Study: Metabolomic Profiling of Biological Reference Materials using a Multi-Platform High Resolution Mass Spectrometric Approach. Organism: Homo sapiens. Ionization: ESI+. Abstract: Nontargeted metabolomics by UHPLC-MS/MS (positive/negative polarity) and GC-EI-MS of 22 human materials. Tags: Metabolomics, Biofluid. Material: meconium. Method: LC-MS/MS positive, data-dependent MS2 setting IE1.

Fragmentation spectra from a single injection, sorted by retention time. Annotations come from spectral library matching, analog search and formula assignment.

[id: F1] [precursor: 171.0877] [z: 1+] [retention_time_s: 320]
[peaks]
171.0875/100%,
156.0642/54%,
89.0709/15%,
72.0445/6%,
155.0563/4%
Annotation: Composition C6H11N4O2+; not identified further.
Assigned peaks: 171.0875 C6H11N4O2+ (precursor); 156.0642 C5H8N4O2+•; 155.0563 C5H7N4O2+ (CH4 lost); 89.0709 C3H9N2O+ (C3H2N2O lost); 72.0445 C3H6NO+ (C3H5N3O lost)

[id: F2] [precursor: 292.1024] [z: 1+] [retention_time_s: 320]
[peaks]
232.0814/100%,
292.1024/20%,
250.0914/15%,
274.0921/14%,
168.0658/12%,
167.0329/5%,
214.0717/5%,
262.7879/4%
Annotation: Composition C11H18NO8+; not identified further.
Assigned peaks: 292.1024 C11H18NO8+ (precursor); 274.0921 C11H16NO7+ (H2O lost); 250.0914 C9H16NO7+ (C2H2O lost); 232.0814 C9H14NO6+ (C2H4O2 lost); 214.0717 C9H12NO5+ (C2H6O3 lost); 168.0658 C8H10NO3+ (C3H8O5 lost); 167.0329 C8H7O4+ (C3H11NO4 lost)

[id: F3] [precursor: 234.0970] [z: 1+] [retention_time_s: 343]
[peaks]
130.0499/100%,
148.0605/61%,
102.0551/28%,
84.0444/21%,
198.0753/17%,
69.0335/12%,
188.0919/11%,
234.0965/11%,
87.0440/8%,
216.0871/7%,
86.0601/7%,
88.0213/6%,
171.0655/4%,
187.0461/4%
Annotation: Likely formula C9H15NO6 ([M+H]+, ion C9H16NO6+). Likely class: Carboxylic acids and derivatives.
Ranked candidates for C9H15NO6 [M+H]+: 2-(4-hydroxybutanoylamino)pentanedioic acid, O=C(O)CCC(NC(=O)CCCO)C(=O)O 17%; 2-(3-hydroxybutanoylamino)pentanedioic acid, CC(O)CC(=O)NC(CCC(=O)O)C(=O)O (in silico) 5%; not listed 78%
Assigned peaks: 234.0965 C9H16NO6+ (precursor); 216.0871 C9H14NO5+ (H2O lost); 198.0753 C9H12NO4+ (2 H2O lost); 188.0919 C8H14NO4+ (CH2O2 lost); 171.0655 C8H11O4+ (CH5NO2 lost); 148.0605 C5H10NO4+ (C4H6O2 lost); 130.0499 C5H8NO3+ (C4H8O3 lost); 102.0551 C4H8NO2+ (C5H8O4 lost); 87.0440 C4H7O2+ (C5H9NO4 lost); 86.0601 C4H8NO+ (C5H8O5 lost); 84.0444 C4H6NO+ (C5H10O5 lost); 69.0335 C4H5O+ (C5H11NO5 lost)

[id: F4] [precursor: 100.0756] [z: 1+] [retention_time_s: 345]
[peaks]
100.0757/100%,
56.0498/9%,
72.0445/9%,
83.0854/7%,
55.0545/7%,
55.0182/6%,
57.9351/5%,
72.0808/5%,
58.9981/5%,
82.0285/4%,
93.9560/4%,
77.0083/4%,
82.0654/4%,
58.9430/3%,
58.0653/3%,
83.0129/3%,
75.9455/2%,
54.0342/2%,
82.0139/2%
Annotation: Composition C5H10NO+; not identified further.
Assigned peaks: 100.0757 C5H10NO+ (precursor); 82.0654 C5H8N+ (H2O lost); 72.0808 C4H10N+ (CO lost); 72.0445 C3H6NO+ (C2H4 lost); 58.0653 C3H8N+ (C2H2O lost); 56.0498 C3H6N+ (C2H4O lost); 55.0545 C4H7+ (CH3NO lost); 55.0182 C3H3O+ (C2H7N lost); 54.0342 C3H4N+ (C2H6O lost)

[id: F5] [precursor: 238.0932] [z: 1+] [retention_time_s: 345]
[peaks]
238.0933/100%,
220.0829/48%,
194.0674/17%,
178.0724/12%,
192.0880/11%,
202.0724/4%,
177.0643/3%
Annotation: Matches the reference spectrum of Biopterin. Formula C9H11N5O3, ion [M+H]+, structure CC(O)C(O)c1cnc2[nH]c(N)nc(=O)c2n1. Compound class: Organoheterocyclic compounds / Pteridines and derivatives.
Assigned peaks: 238.0933 C9H12N5O3+ (precursor); 220.0829 C9H10N5O2+ (H2O lost); 202.0724 C9H8N5O+ (2 H2O lost); 194.0674 C7H8N5O2+ (C2H4O lost); 192.0880 C8H10N5O+ (CH2O2 lost); 178.0724 C7H8N5O+ (C2H4O2 lost)

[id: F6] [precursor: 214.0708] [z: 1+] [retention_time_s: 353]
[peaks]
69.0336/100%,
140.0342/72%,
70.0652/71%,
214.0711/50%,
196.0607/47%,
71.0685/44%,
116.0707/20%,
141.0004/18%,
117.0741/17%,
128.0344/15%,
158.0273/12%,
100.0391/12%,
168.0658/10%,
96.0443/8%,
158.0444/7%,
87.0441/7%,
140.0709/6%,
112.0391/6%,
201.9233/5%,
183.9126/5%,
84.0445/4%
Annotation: Composition C9H12NO5+; not identified further.
Assigned peaks: 214.0711 C9H12NO5+ (precursor); 196.0607 C9H10NO4+ (H2O lost); 168.0658 C8H10NO3+ (CH2O2 lost); 158.0444 C6H8NO4+ (C3H4O lost); 140.0709 C7H10NO2+ (C2H2O3 lost); 140.0342 C6H6NO3+ (C3H6O2 lost); 128.0344 C5H6NO3+ (C4H6O2 lost); 116.0707 C5H10NO2+ (C4H2O3 lost); 112.0391 C5H6NO2+ (C4H6O3 lost); 100.0391 C4H6NO2+ (C5H6O3 lost); 96.0443 C5H6NO+ (C4H6O4 lost); 87.0441 C4H7O2+ (C5H5NO3 lost); 84.0445 C4H6NO+ (C5H6O4 lost); 70.0652 C4H8N+ (C5H4O5 lost); 69.0336 C4H5O+ (C5H7NO4 lost)

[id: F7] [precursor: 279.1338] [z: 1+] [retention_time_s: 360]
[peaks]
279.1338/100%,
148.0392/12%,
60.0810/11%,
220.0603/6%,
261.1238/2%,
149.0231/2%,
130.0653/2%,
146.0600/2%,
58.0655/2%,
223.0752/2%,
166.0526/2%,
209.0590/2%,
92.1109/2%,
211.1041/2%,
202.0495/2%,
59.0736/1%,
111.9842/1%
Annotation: Composition C14H19N2O4+; not identified further.
Assigned peaks: 279.1338 C14H19N2O4+ (precursor); 261.1238 C14H17N2O3+ (H2O lost); 220.0603 C11H10NO4+ (C3H9N lost); 202.0495 C11H8NO3+ (C3H11NO lost); 166.0526 C11H6N2+•; 149.0231 C8H5O3+ (C6H14N2O lost); 148.0392 C8H6NO2+ (C6H13NO2 lost); 146.0600 C9H8NO+ (C5H11NO3 lost); 130.0653 C9H8N+ (C5H11NO4 lost); 60.0810 C3H10N+; 58.0655 C3H8N+

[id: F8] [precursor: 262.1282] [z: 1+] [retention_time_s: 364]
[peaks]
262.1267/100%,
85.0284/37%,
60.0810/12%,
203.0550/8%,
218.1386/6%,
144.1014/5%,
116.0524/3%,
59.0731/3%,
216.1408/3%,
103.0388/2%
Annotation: Level 3: CAR 4:1;O2 | C11H19NO6 | [M+H]+. Only the carbons, unsaturation and extra oxygens of the chain are known.
Assigned peaks: 262.1267 C11H20NO6+ (precursor); 218.1386 C10H20NO4+ (CO2 lost); 203.0550 C8H11O6+ (C3H9N lost); 144.1014 C7H14NO2+ (C4H6O4 lost); 103.0388 C4H7O3+ (C7H13NO3 lost); 85.0284 C4H5O2+ (C7H15NO4 lost); 60.0810 C3H10N+
